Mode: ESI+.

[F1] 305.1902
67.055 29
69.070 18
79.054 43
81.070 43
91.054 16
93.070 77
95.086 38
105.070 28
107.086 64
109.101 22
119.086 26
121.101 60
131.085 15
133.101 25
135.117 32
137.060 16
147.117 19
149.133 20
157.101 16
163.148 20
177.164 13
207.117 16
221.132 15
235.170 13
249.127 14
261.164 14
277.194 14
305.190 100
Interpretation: Level 4: C22H25O+. Eluted at 399 s.
Peak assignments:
  67.055 C5H7+
  69.070 C5H9+
  79.054 C6H7+
  81.070 C6H9+
  91.054 C7H7+
  93.070 C7H9+
  95.086 C7H11+
  105.070 C8H9+
  107.086 C8H11+
  109.101 C8H13+
  119.086 C9H11+
  121.101 C9H13+
  131.085 C10H11+
  133.101 C10H13+
  135.117 C10H15+
  147.117 C11H15+
  149.133 C11H17+
  157.101 C12H13+
  163.148 C12H19+
  207.117 C16H15+
  221.132 C17H17+
  249.127 C18H17O+
  261.164 C20H21+
  277.194 C21H25+
  305.190 C22H25O+ (precursor)

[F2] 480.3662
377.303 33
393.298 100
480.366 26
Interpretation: Ion formula C26H51NNaO5+; adduct and structure open. Another ion of the same compound would help confirm this. Eluted at 389 s.
Peak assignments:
  377.303 C22H42NaO3+
  393.298 C22H42NaO4+
  480.366 C26H51NNaO5+ (precursor)

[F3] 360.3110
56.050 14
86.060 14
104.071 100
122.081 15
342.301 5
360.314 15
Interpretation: Level 3: related to the [M+H]+ ion of GABA-C16:0, CCCCCCCCCCCCCCCC(=O)NCCCC(=O)O, with +H2O (+18.0106 Da). That gives C20H42NO4+. The link is tentative. Eluted at 386 s.
Peak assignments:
  86.060 C4H8NO+
  104.071 C4H10NO2+
  122.081 C4H12NO3+
  360.314 C20H42NO4+ (precursor)

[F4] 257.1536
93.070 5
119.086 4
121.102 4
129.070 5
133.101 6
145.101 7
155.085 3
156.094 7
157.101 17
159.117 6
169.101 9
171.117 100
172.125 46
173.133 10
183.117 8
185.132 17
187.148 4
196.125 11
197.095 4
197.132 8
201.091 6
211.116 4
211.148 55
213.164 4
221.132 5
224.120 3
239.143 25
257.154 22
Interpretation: Ion formula C17H21O2+; adduct and structure open. Eluted at 381 s.
Peak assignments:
  93.070 C7H9+
  119.086 C9H11+
  129.070 C10H9+
  133.101 C10H13+
  145.101 C11H13+
  157.101 C12H13+
  159.117 C12H15+
  169.101 C13H13+
  171.117 C13H15+
  172.125 C13H16+•
  173.133 C13H17+
  183.117 C14H15+
  185.132 C14H17+
  196.125 C15H16+•
  197.132 C15H17+
  201.091 C13H13O2+
  211.148 C16H19+
  221.132 C17H17+
  239.143 C17H19O+
  257.154 C17H21O2+ (precursor)

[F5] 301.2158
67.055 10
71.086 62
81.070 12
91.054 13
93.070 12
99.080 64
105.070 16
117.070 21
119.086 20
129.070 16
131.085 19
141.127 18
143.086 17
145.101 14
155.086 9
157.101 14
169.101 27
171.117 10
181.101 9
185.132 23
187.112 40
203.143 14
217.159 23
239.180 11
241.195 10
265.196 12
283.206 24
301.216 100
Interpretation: Ion formula C20H29O2+; adduct and structure open. Eluted at 397 s.
Peak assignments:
  67.055 C5H7+
  71.086 C5H11+
  81.070 C6H9+
  91.054 C7H7+
  93.070 C7H9+
  99.080 C6H11O+
  105.070 C8H9+
  117.070 C9H9+
  119.086 C9H11+
  129.070 C10H9+
  131.085 C10H11+
  141.127 C9H17O+
  143.086 C11H11+
  145.101 C11H13+
  155.086 C12H11+
  157.101 C12H13+
  169.101 C13H13+
  171.117 C13H15+
  185.132 C14H17+
  187.112 C13H15O+
  203.143 C14H19O+
  217.159 C15H21O+
  239.180 C18H23+
  241.195 C18H25+
  265.196 C20H25+
  283.206 C20H27O+
  301.216 C20H29O2+ (precursor)

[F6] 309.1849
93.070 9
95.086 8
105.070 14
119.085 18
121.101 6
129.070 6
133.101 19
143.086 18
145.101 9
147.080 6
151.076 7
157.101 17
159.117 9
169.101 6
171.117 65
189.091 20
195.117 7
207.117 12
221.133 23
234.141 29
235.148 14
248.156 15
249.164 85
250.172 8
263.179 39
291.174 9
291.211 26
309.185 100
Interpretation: Ion formula C21H25O2+; adduct and structure open. Eluted at 390 s.
Structure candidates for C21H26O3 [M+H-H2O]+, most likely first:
  CC(C=Cc1c(C)cc(CO)c(C)c1C)=CC=CC(C)=CC(=O)O 22%
  CC(C=Cc1cc(C)c(CO)c(C)c1C)=CC=CC(C)=CC(=O)O 5%
  none of these 73%
Peak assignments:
  93.070 C7H9+
  95.086 C7H11+
  105.070 C8H9+
  119.085 C9H11+
  121.101 C9H13+
  129.070 C10H9+
  133.101 C10H13+
  143.086 C11H11+
  145.101 C11H13+
  147.080 C10H11O+
  151.076 C9H11O2+
  157.101 C12H13+
  159.117 C12H15+
  169.101 C13H13+
  171.117 C13H15+
  189.091 C12H13O2+
  195.117 C15H15+
  207.117 C16H15+
  221.133 C17H17+
  234.141 C18H18+•
  235.148 C18H19+
  248.156 C19H20+•
  249.164 C19H21+
  263.179 C20H23+
  291.174 C21H23O+
  309.185 C21H25O2+ (precursor)

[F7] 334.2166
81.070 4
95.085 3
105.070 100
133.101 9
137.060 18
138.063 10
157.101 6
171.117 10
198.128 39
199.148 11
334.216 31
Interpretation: Ion formula C23H28NO+; adduct and structure open. Eluted at 383 s.
Peak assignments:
  81.070 C6H9+
  105.070 C8H9+
  133.101 C10H13+
  157.101 C12H13+
  171.117 C13H15+
  198.128 C14H16N+
  199.148 C15H19+
  334.216 C23H28NO+ (precursor)

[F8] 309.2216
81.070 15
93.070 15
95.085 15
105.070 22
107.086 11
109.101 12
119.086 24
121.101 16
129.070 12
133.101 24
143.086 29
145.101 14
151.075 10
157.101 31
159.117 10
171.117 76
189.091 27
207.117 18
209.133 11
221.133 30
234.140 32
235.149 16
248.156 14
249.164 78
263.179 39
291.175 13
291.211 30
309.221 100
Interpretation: Tentative composition C22H29O+. Eluted at 391 s.
Peak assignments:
  81.070 C6H9+
  93.070 C7H9+
  95.085 C7H11+
  105.070 C8H9+
  107.086 C8H11+
  109.101 C8H13+
  119.086 C9H11+
  121.101 C9H13+
  129.070 C10H9+
  133.101 C10H13+
  143.086 C11H11+
  145.101 C11H13+
  157.101 C12H13+
  159.117 C12H15+
  171.117 C13H15+
  207.117 C16H15+
  209.133 C16H17+
  221.133 C17H17+
  234.140 C18H18+•
  235.149 C18H19+
  248.156 C19H20+•
  249.164 C19H21+
  263.179 C20H23+
  291.211 C22H27+
  309.221 C22H29O+ (precursor)

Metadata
Source given for the study: environmental samples
Instrument: Q Exactive
Method: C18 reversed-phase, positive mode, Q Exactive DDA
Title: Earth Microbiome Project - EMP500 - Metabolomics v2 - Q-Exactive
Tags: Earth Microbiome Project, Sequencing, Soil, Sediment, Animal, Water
